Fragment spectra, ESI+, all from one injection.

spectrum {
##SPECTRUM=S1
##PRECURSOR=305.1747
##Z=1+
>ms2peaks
69.0341 52.7 C4H5O+
84.9066 3.3
91.0545 11.0 C7H7+
105.0702 29.8 C8H9+
107.0856 3.3
129.0696 4.5 C10H9+ loss of C8H16O4
143.0855 69.8 C11H11+ loss of C7H14O4
155.0861 6.5 C12H11+ loss of C6H14O4
157.1013 100.0 C12H13+ loss of C6H12O4
171.0801 6.1 C12H11O+ loss of C6H14O3
171.1159 9.1
185.1325 52.0 C14H17+ loss of C4H8O4
195.1177 5.6 C15H15+ loss of C3H10O4
199.1107 11.4
213.1273 96.2 C15H17O+ loss of C3H8O3
218.2113 34.5
241.1223 62.6 C16H17O2+ loss of C2H8O2
303.3457 4.5
}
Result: Composition C18H25O4+; not identified further. Observed at 338 s.

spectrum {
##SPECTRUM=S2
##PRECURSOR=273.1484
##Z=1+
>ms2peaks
69.0341 43.1 C4H5O+
91.0545 18.1 C7H7+ loss of C10H14O3
105.0702 87.2 C8H9+ loss of C9H12O3
107.0859 6.9 C8H11+ loss of C9H10O3
109.0645 8.1 C7H9O+ loss of C10H12O2
129.0697 8.0 C10H9+ loss of C7H12O3
135.0806 6.9 C9H11O+ loss of C8H10O2
143.0858 39.3 C11H11+ loss of C6H10O3
157.1013 54.4 C12H13+ loss of C5H8O3
171.0807 8.8 C12H11O+ loss of C5H10O2
171.1161 7.8
185.1328 44.0 C14H17+ loss of C3H4O3
195.1161 10.6
213.1273 100.0 C15H17O+ loss of C2H4O2
241.1223 46.1 C16H17O2+ loss of CH4O
}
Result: Composition C17H21O3+; not identified further. Observed at 338 s.

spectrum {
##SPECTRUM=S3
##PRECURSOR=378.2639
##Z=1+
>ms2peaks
57.0706 11.7 C4H9+
59.9506 4.0
74.0970 100.0 C4H12N+
220.9645 21.4
228.2256 4.7
303.3447 4.2
}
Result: Composition C22H36NO4+; not identified further. Observed at 342 s.
Structure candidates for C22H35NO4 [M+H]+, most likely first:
- p-nitrophenyl palmitate, CCCCCCCCCCCCCCCC(=O)Oc1ccc([N+](=O)[O-])cc1, p=0.10
- 4-[11-(butylamino)-11-oxoundecoxy]benzoic acid, CCCCNC(=O)CCCCCCCCCCOc1ccc(C(=O)O)cc1, p=0.04
- pentadecyl 4-nitrobenzoate, CCCCCCCCCCCCCCCOC(=O)c1ccc([N+](=O)[O-])cc1, p=0.04
- none of these, p=0.82

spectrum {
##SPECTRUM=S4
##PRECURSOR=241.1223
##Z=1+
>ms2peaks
68.9289 4.5
69.0341 100.0 C4H5O+ loss of C12H12O
91.0547 27.8 C7H7+ loss of C9H10O2
105.0701 12.1 C8H9+ loss of C8H8O2
143.0857 15.5 C11H11+ loss of C5H6O2
171.0806 14.5 C12H11O+ loss of C4H6O
171.1153 11.4
185.1324 43.6 C14H17+ loss of C2O2
191.8927 5.5
195.1150 7.2
213.1274 95.2 C15H17O+ loss of CO
223.2707 15.1
241.1227 31.7 C16H17O2+ (precursor)
}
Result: Composition C16H17O2+; not identified further. Observed at 339 s.

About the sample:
The study covers: Botrytis cinerea, Bacillus subtilis
MS platform: Q Exactive HF
Preparation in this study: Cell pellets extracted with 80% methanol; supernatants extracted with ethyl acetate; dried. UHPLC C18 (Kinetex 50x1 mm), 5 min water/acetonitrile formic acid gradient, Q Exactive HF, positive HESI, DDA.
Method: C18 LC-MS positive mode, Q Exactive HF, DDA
Study: Botrytis-Bacillus - Interaction
